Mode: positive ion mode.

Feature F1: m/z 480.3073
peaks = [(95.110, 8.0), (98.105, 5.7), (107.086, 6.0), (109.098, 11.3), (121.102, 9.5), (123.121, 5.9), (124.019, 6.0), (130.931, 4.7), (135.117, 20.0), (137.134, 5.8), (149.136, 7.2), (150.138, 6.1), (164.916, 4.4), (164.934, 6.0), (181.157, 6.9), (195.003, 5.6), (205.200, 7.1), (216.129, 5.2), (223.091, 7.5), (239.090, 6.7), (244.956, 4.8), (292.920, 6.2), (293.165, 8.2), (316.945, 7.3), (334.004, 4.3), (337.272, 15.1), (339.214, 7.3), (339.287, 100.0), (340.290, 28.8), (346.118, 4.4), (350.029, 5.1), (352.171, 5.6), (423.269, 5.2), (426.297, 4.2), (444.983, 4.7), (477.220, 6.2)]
Level 3: LPE 18:1 | C23H46NO7P | [M+H]+. tR 312 s.
Peaks: 107.086: C8H11+ | 121.102: C9H13+ | 135.117: C10H15+ | 181.157: C12H21O+ | 337.272: C21H37O3+ loss of C2H10NO4P | 339.287: C21H39O3+ loss of C2H8NO4P | 426.297: C20H45NO6P+ loss of C3H2O

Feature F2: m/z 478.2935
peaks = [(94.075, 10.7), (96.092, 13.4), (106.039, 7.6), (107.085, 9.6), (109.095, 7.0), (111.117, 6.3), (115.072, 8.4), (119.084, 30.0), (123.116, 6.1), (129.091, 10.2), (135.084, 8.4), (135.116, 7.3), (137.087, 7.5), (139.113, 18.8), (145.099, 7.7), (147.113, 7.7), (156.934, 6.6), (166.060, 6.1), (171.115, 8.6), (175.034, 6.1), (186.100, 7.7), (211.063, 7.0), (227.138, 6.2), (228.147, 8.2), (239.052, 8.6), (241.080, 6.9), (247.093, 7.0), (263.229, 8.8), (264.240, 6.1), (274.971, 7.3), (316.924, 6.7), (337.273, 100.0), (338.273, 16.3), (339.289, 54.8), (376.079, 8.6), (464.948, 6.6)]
Lipid: LPE 18:2 (C23H44NO7P, [M+H]+). The chain is known only by its carbons and double bonds. tR 357 s.
Peaks: 107.085: C8H11+ | 111.117: C8H15+ | 119.084: C9H11+ | 123.116: C9H15+ | 129.091: C7H13O2+ | 135.116: C10H15+ | 139.113: C9H15O+ | 145.099: C11H13+ | 171.115: C13H15+ | 227.138: C9H24O4P+ | 247.093: C7H20O7P+ | 337.273: C21H37O3+ loss of C2H8NO4P | 339.289: C21H39O3+ loss of C2H6NO4P

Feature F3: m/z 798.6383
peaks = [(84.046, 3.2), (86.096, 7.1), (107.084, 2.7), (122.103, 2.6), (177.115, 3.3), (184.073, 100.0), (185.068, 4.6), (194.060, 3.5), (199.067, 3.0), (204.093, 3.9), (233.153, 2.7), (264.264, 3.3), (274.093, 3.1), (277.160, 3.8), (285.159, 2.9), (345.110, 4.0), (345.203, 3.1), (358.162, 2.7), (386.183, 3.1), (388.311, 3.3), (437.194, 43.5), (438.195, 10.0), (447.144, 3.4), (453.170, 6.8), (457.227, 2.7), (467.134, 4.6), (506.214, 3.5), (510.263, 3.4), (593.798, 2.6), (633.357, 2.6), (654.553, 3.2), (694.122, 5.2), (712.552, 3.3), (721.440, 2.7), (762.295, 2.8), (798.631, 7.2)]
Level 3: PC O-38:3 | C46H88NO7P | [M+H]+. tR 362 s.
Peaks: 86.096: C5H12N+ | 798.631: C46H89NO7P+ (precursor)

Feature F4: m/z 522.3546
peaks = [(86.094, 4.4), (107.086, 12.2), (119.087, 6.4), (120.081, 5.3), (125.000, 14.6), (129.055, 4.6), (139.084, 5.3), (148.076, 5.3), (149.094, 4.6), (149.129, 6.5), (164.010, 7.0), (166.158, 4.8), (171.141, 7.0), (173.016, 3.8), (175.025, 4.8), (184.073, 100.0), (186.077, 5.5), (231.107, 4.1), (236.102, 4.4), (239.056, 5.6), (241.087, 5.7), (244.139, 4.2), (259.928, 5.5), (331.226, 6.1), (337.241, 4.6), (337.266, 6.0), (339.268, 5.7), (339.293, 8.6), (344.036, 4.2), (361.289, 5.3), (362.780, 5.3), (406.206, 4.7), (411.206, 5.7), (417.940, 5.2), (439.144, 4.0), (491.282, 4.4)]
Composition C26H53NO7P+; not identified further. Likely class: Glycerophospholipids. tR 366 s.
Peaks: 107.086: C8H11+ | 120.081: C8H10N+ | 125.000: C2H6O4P+ | 129.055: C6H9O3+ | 148.076: C9H10NO+ | 164.010: C4H7NO4P+ | 166.158: C11H20N+ | 236.102: C9H19NO4P+

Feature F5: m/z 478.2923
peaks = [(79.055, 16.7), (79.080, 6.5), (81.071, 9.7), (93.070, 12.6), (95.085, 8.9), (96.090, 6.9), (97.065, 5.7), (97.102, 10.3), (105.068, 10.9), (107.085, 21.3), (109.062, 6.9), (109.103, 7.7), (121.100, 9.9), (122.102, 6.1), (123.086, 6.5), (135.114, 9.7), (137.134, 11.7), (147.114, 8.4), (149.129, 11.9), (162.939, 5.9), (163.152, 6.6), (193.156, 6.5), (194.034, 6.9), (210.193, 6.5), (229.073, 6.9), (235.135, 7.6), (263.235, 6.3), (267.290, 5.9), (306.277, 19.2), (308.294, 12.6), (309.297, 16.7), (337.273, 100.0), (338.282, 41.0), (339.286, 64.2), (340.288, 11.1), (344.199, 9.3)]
LPE 18:2, C23H44NO7P, [M+H]+; lysophosphatidylethanolamine by its class-specific fragments. The chain is known only by its carbons and double bonds. tR 374 s.
Peaks: 79.055: C6H7+ | 93.070: C7H9+ | 95.085: C7H11+ | 97.065: C6H9O+ | 97.102: C7H13+ | 105.068: C8H9+ | 107.085: C8H11+ | 121.100: C9H13+ | 193.156: C13H21O+ | 263.235: C18H31O+ | 306.277: C20H36NO+ loss of C3H9O6P | 308.294: C20H38NO+ loss of C3H7O6P | 337.273: C21H37O3+ loss of C2H8NO4P | 338.282: C17H41NO3P+ loss of C6H4O4 | 339.286: C21H39O3+ loss of C2H6NO4P | 344.199: C17H31NO4P+ loss of C6H14O3

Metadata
Organism or sample type: Homo sapiens
Acquired on: maXis
Study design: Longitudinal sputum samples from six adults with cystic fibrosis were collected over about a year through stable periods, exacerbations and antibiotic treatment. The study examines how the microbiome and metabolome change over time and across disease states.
This injection: extract: ethyl acetate and methanol; clinical group: cystic fibrosis; method: Bruker maXis Impact II, C18 reversed-phase LC-MS/MS; material: sputum
Project: Longitudinal CF Sputum Samples
Repository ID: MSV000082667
